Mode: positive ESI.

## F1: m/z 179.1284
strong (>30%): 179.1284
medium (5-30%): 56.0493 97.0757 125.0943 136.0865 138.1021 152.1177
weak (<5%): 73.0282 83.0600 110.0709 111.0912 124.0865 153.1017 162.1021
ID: Best ion formula, uncertain: C9H15N4+. Confidence 0.79. Observed at 4.0 min.
Assigned peaks: 56.0493 C3H6N+ | 83.0600 C4H7N2+ loss of C5H8N2 | 97.0757 C5H9N2+ loss of C4H6N2 | 110.0709 C5H8N3+ loss of C4H7N | 111.0912 C6H11N2+ loss of C3H4N2 | 124.0865 C6H10N3+ loss of C3H5N | 136.0865 C7H10N3+ loss of C2H5N | 138.1021 C7H12N3+ loss of C2H3N | 152.1177 C8H14N3+ loss of HCN | 162.1021 C9H12N3+ loss of NH3 | 179.1284 C9H15N4+ (precursor)

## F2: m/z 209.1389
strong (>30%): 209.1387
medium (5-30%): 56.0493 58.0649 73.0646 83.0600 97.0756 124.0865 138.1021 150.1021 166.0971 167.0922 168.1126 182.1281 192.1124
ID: Ion formula C10H17N4O+; adduct and structure open. Another ion of the same compound would help confirm this. Confidence 0.92. Observed at 4.1 min.
Assigned peaks: 56.0493 C3H6N+ | 58.0649 C3H8N+ | 73.0646 C4H9O+ | 83.0600 C4H7N2+ | 97.0756 C5H9N2+ | 124.0865 C6H10N3+ loss of C4H7NO | 138.1021 C7H12N3+ loss of C3H5NO | 150.1021 C8H12N3+ loss of C2H5NO | 166.0971 C8H12N3O+ loss of C2H5N | 167.0922 C7H11N4O+ loss of C3H6 | 168.1126 C8H14N3O+ loss of C2H3N | 182.1281 C9H16N3O+ loss of HCN | 192.1124 C10H14N3O+ loss of NH3 | 209.1387 C10H17N4O+ (precursor)

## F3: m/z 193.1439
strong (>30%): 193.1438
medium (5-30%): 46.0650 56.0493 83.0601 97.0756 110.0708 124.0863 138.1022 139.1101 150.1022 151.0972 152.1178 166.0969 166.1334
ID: Best ion formula, uncertain: C10H17N4+. Confidence 0.53. Observed at 4.0 min.
Assigned peaks: 46.0650 C2H8N+ | 56.0493 C3H6N+ | 83.0601 C4H7N2+ | 97.0756 C5H9N2+ loss of C5H8N2 | 110.0708 C5H8N3+ loss of C5H9N | 124.0863 C6H10N3+ loss of C4H7N | 138.1022 C7H12N3+ loss of C3H5N | 150.1022 C8H12N3+ loss of C2H5N | 151.0972 C7H11N4+ loss of C3H6 | 152.1178 C8H14N3+ loss of C2H3N | 166.1334 C9H16N3+ loss of HCN | 193.1438 C10H17N4+ (precursor)

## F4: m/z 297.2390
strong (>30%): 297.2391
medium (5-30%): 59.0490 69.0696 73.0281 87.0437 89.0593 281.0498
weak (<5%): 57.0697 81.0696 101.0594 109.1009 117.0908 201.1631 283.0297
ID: Likely formula C16H34O3 ([M+Na]+, ion C16H34NaO3+). Class: Organooxygen compounds. Another ion of the same compound would help confirm this. Confidence 0.91. Observed at 4.2 min.
Assigned peaks: 57.0697 C4H9+ | 59.0490 C3H7O+ | 69.0696 C5H9+ | 73.0281 C3H5O2+ | 81.0696 C6H9+ | 87.0437 C4H7O2+ | 101.0594 C5H9O2+ | 109.1009 C8H13+ | 117.0908 C6H13O2+ | 297.2391 C16H34NaO3+ (precursor)

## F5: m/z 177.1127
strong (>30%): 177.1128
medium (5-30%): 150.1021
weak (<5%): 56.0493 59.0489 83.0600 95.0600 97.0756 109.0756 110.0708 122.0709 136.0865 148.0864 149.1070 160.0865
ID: Ion formula C9H13N4+; adduct and structure open. Confidence 0.96. Observed at 4.0 min.
Assigned peaks: 56.0493 C3H6N+ | 83.0600 C4H7N2+ loss of C5H6N2 | 95.0600 C5H7N2+ loss of C4H6N2 | 97.0756 C5H9N2+ loss of C4H4N2 | 109.0756 C6H9N2+ loss of C3H4N2 | 110.0708 C5H8N3+ loss of C4H5N | 122.0709 C6H8N3+ loss of C3H5N | 136.0865 C7H10N3+ loss of C2H3N | 148.0864 C8H10N3+ loss of CH3N | 150.1021 C8H12N3+ loss of HCN | 160.0865 C9H10N3+ loss of NH3 | 177.1128 C9H13N4+ (precursor)

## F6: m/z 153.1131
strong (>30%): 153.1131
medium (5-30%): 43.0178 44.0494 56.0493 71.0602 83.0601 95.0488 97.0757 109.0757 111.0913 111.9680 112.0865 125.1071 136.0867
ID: Best ion formula, uncertain: C7H13N4+. Confidence 0.89. Observed at 4.1 min.
Assigned peaks: 44.0494 C2H6N+ | 56.0493 C3H6N+ loss of C4H7N3 | 71.0602 C3H7N2+ loss of C4H6N2 | 83.0601 C4H7N2+ loss of C3H6N2 | 97.0757 C5H9N2+ loss of C2H4N2 | 109.0757 C6H9N2+ loss of CH4N2 | 111.0913 C6H11N2+ loss of CH2N2 | 112.0865 C5H10N3+ loss of C2H3N | 136.0867 C7H10N3+ loss of NH3 | 153.1131 C7H13N4+ (precursor)

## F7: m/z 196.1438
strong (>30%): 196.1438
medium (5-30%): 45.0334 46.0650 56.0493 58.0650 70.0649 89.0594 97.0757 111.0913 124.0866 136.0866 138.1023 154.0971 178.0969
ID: Ion formula C10H18N3O+; adduct and structure open. Another ion of the same compound would help confirm this. Confidence 0.96. Observed at 4.1 min.
Assigned peaks: 45.0334 C2H5O+ | 46.0650 C2H8N+ | 56.0493 C3H6N+ | 58.0650 C3H8N+ | 70.0649 C4H8N+ | 97.0757 C5H9N2+ loss of C5H9NO | 111.0913 C6H11N2+ loss of C4H7NO | 124.0866 C6H10N3+ loss of C4H8O | 136.0866 C7H10N3+ loss of C3H8O | 138.1023 C7H12N3+ loss of C3H6O | 154.0971 C7H12N3O+ loss of C3H6 | 196.1438 C10H18N3O+ (precursor)

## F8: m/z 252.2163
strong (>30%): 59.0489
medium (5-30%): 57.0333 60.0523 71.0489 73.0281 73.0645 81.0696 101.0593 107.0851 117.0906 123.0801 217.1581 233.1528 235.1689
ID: Likely formula C12H26O4 ([M+NH4]+, ion C12H30NO4+). Confidence 0.94. Observed at 4.2 min.
Assigned peaks: 57.0333 C3H5O+ | 59.0489 C3H7O+ | 71.0489 C4H7O+ | 73.0281 C3H5O2+ | 73.0645 C4H9O+ | 81.0696 C6H9+ | 101.0593 C5H9O2+ | 107.0851 C8H11+ | 117.0906 C6H13O2+ | 123.0801 C8H11O+

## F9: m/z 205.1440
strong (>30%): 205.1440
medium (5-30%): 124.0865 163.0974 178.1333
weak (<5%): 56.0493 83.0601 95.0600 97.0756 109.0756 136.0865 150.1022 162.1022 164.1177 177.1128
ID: Best ion formula, uncertain: C11H17N4+. Confidence 0.60. Observed at 4.1 min.
Assigned peaks: 56.0493 C3H6N+ | 83.0601 C4H7N2+ | 95.0600 C5H7N2+ | 97.0756 C5H9N2+ | 109.0756 C6H9N2+ loss of C5H8N2 | 124.0865 C6H10N3+ loss of C5H7N | 136.0865 C7H10N3+ loss of C4H7N | 150.1022 C8H12N3+ loss of C3H5N | 162.1022 C9H12N3+ loss of C2H5N | 163.0974 C8H11N4+ loss of C3H6 | 164.1177 C9H14N3+ loss of C2H3N | 178.1333 C10H16N3+ loss of HCN | 205.1440 C11H17N4+ (precursor)

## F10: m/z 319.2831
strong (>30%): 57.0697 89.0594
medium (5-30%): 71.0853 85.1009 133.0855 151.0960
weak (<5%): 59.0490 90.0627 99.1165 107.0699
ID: Putatively Triethylene Glycol Monododecyl Ether (C18H38O4, [M+H]+): CCCCCCCCCCCCOCCOCCOCCO Chain, branch and double-bond positions are not determined. Observed at 4.2 min.
Assigned peaks: 57.0697 C4H9+ | 71.0853 C5H11+ | 85.1009 C6H13+ | 99.1165 C7H15+ | 107.0699 C4H11O3+ | 151.0960 C6H15O4+

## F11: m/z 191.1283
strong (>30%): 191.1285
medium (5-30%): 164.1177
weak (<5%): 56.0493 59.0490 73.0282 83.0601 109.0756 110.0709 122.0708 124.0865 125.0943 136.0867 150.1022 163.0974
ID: Best ion formula, uncertain: C10H15N4+. Confidence 0.82. Observed at 4.0 min.
Assigned peaks: 56.0493 C3H6N+ | 83.0601 C4H7N2+ | 109.0756 C6H9N2+ loss of C4H6N2 | 110.0709 C5H8N3+ loss of C5H7N | 122.0708 C6H8N3+ loss of C4H7N | 124.0865 C6H10N3+ loss of C4H5N | 136.0867 C7H10N3+ loss of C3H5N | 150.1022 C8H12N3+ loss of C2H3N | 163.0974 C8H11N4+ loss of C2H4 | 164.1177 C9H14N3+ loss of HCN | 191.1285 C10H15N4+ (precursor)

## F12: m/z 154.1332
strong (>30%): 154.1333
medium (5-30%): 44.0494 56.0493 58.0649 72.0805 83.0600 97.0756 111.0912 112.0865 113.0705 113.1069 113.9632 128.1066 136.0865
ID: Ion formula C8H16N3+; adduct and structure open. Confidence 0.96. Observed at 4.0 min.
Assigned peaks: 44.0494 C2H6N+ | 56.0493 C3H6N+ loss of C5H10N2 | 58.0649 C3H8N+ loss of C5H8N2 | 72.0805 C4H10N+ loss of C4H6N2 | 83.0600 C4H7N2+ loss of C4H9N | 97.0756 C5H9N2+ loss of C3H7N | 111.0912 C6H11N2+ loss of C2H5N | 112.0865 C5H10N3+ loss of C3H6 | 113.1069 C6H13N2+ loss of C2H3N | 154.1333 C8H16N3+ (precursor)

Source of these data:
Sample origin: Archangium primigenium
Instrument: Orbitrap Fusion
Method: Orbitrap Fusion
Study: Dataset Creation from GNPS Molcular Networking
Keywords: Archangium
